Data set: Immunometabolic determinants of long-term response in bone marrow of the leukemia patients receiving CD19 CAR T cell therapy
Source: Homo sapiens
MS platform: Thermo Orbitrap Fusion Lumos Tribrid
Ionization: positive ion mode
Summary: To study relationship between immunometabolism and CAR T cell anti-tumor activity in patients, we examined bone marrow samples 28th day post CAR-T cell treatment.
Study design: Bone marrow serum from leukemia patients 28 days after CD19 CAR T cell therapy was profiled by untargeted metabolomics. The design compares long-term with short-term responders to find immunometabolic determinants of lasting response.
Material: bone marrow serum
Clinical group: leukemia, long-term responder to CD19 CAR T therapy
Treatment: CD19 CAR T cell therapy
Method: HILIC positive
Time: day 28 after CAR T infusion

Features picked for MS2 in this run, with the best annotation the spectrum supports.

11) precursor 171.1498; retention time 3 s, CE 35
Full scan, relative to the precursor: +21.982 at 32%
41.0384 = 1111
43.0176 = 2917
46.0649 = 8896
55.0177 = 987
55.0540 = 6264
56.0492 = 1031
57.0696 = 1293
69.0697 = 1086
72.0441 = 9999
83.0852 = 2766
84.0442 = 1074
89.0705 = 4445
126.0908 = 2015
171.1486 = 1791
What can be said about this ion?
[M+H]+ of C9H18N2O: 3-Cyclohexyl-1,1-dimethylurea, CN(C)C(=O)NC1CCCCC1, or an isomer much like it.
Assigned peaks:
  m/z 41.0384 C3H5+
  m/z 43.0176 C2H3O+
  m/z 46.0649 C2H8N+
  m/z 55.0177 C3H3O+
  m/z 55.0540 C4H7+
  m/z 56.0492 C3H6N+
  m/z 57.0696 C4H9+
  m/z 69.0697 C5H9+
  m/z 72.0441 C3H6NO+
  m/z 83.0852 C6H11+
  m/z 84.0442 C4H6NO+
  m/z 89.0705 C3H9N2O+
  m/z 126.0908 C7H12NO+
  m/z 171.1486 precursor
Chance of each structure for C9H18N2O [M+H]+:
  3-Cyclohexyl-1,1-dimethylurea, CN(C)C(=O)NC1CCCCC1, p=0.44
  none of these, p=0.56

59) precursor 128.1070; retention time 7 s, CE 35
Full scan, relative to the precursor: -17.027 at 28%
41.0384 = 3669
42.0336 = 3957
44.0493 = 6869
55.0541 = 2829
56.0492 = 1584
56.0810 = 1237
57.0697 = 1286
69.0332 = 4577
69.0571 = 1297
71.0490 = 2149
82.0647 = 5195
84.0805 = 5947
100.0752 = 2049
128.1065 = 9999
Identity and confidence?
Ion formula C7H14NO+; adduct and structure open.
Assigned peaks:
  m/z 41.0384 C3H5+
  m/z 42.0336 C2H4N+
  m/z 44.0493 C2H6N+
  m/z 55.0541 C4H7+
  m/z 56.0492 C3H6N+
  m/z 57.0697 C4H9+
  m/z 69.0332 C4H5O+
  m/z 71.0490 C4H7O+
  m/z 82.0647 C5H8N+
  m/z 84.0805 C5H10N+
  m/z 100.0752 C5H10NO+
  m/z 128.1065 precursor
Chance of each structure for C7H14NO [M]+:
  1,1-dimethylpyrrolidin-1-ium-2-carbaldehyde, C[N+]1(C)CCCC1C=O, p=0.15
  1-ethyl-1-methylpyrrolidin-1-ium-2-one, CC[N+]1(C)CCCC1=O, p=0.04
  none of these, p=0.81

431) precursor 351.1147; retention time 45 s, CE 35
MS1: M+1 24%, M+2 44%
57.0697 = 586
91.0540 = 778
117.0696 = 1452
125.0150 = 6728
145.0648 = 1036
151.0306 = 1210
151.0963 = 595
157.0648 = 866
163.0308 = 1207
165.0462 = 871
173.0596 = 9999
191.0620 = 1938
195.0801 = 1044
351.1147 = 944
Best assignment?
Best ion formula, uncertain: C22H20ClO2+. This ion alone may not settle the call.
Assigned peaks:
  m/z 57.0697 C4H9+
  m/z 91.0540 C7H7+
  m/z 117.0696 C9H9+
  m/z 125.0150 C7H6Cl+
  m/z 145.0648 C10H9O+
  m/z 151.0306 C9H8Cl+
  m/z 157.0648 C11H9O+
  m/z 163.0308 C10H8Cl+
  m/z 165.0462 C10H10Cl+
  m/z 173.0596 C11H9O2+
  m/z 191.0620 C12H12Cl+
  m/z 195.0801 C14H11O+
  m/z 351.1147 precursor
